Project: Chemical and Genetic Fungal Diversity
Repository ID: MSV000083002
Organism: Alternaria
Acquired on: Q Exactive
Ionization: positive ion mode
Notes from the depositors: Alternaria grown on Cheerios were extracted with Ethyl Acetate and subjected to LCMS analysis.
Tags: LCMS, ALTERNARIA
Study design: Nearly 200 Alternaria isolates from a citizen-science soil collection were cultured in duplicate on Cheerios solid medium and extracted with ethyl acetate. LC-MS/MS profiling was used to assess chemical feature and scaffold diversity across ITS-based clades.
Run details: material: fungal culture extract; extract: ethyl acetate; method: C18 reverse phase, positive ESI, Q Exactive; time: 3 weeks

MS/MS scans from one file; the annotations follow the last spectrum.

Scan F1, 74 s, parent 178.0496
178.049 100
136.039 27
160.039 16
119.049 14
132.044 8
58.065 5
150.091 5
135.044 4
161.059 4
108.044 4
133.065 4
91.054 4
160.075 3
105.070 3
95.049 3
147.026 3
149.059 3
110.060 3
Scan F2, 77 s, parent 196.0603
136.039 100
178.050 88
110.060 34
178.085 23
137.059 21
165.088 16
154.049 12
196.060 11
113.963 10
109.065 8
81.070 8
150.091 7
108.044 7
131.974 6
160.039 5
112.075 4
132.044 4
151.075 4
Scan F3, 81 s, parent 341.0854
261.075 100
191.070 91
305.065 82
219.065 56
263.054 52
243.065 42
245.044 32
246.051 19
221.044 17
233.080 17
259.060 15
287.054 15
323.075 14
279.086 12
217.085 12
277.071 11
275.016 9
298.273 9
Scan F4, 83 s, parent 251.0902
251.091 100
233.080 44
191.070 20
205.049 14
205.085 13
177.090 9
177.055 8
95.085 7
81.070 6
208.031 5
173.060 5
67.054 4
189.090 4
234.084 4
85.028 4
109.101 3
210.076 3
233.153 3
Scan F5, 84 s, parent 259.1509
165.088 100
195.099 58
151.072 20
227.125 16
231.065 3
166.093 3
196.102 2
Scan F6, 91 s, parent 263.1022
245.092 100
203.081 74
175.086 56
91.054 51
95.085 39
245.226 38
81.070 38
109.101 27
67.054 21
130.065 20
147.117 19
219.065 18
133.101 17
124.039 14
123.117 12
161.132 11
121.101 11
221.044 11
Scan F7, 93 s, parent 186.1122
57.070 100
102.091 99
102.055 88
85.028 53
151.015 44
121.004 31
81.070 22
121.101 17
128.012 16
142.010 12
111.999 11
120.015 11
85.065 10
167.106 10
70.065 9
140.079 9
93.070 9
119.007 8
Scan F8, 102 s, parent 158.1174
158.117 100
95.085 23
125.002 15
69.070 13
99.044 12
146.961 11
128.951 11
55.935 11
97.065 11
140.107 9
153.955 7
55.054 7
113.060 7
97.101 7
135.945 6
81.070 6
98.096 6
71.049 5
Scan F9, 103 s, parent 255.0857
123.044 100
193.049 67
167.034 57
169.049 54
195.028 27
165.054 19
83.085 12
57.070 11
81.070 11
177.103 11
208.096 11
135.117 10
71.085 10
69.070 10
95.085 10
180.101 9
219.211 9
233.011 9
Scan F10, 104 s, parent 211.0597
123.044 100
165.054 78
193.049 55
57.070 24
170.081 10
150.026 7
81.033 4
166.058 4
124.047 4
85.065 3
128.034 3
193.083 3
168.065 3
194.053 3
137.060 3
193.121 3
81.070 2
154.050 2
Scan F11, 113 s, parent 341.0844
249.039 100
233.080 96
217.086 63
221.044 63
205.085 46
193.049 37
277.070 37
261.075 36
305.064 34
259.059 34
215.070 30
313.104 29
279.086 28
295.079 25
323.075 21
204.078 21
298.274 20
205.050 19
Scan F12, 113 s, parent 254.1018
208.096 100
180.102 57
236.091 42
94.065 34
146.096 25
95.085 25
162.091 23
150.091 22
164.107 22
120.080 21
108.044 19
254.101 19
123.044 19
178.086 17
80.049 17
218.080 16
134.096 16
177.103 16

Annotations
F1 (178.0496): Assigned ions: 160.039 C9H6NO2+, 136.039 C7H6NO2+. Composition C9H8NO3+; not identified further.
F2 (196.0603): Likely formula C9H9NO4 ([M+H]+, ion C9H10NO4+).
F3 (341.0854): Assigned ions: 261.075 C14H13O5+, 191.070 C11H11O3+. Composition C15H17O9+; not identified further.
F4 (251.0902): C13H14O5, seen as [M+H]+; assigned to Citrinin, CC1=C2C(=COC(C)C2C)C(=O)C(C(=O)O)=C1O.
Structure candidates for C13H14O5 [M+H]+, most likely first: Citrinin, CC1=C2C(=COC(C)C2C)C(=O)C(C(=O)O)=C1O 100%; none of these 0%
F5 (259.1509): Fragment formulas: 195.099 C7H11N6O+, 165.088 C6H9N6+. Likely formula C9H18N6O3 ([M+H]+, ion C9H19N6O3+). Class: Triazines.
Structure candidates for C9H18N6O3 [M+H]+, most likely first: COCNc1nc(NCOC)nc(NCOC)n1 45%; COCNc1nc(N)nc(N(COC)COC)n1 24%; none of these 31%
F6 (263.1022): Fragments: 245.092 C13H13N2O3+, 203.081 C11H11N2O2+. Likely formula C13H14N2O4 ([M+H]+, ion C13H15N2O4+).
Structure candidates for C13H14N2O4 [M+H]+, most likely first: O=C(O)CC1NC(=O)C(Cc2ccccc2)NC1=O 46%; none of these 54%
F7 (186.1122): Assigned ions: 102.091 C5H12NO+, 57.070 C4H9+. Composition C9H16NO3+; not identified further.
F8 (158.1174): Assigned ions: 99.044 C5H7O2+, 95.085 C7H11+, 69.070 C5H9+. Composition C8H16NO2+; not identified further.
F9 (255.0857): Likely formula C12H14O6 ([M+H]+, ion C12H15O6+).
Structure candidates for C12H14O6 [M+H]+, most likely first: CC(O)CC(=O)c1c(O)cc(O)cc1CC(=O)O (in silico) 11%; none of these 89%
F10 (211.0597): Main product ions: 193.049 C10H9O4+, 165.054 C9H9O3+, 123.044 C7H7O2+. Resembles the [M+H]+ spectrum of ethyl 2-(2-acetyl-3,5-dihydroxyphenyl)acetate (CCOC(=O)Cc1cc(O)cc(O)c1C(C)=O, m/z 239.0914); the precursor differs by -C2H4. Likely C10H10O5, observed as [M+H]+. The formula is firmer than the structure.
F11 (341.0844): Assigned ions: 249.039 C12H9O6+, 233.080 C13H13O4+. Likely formula C15H16O9 ([M+H]+, ion C15H17O9+).
F12 (254.1018): Fragment formulas: 208.096 C11H14NO3+, 180.102 C10H14NO2+. Composition C12H16NO5+; not identified further.
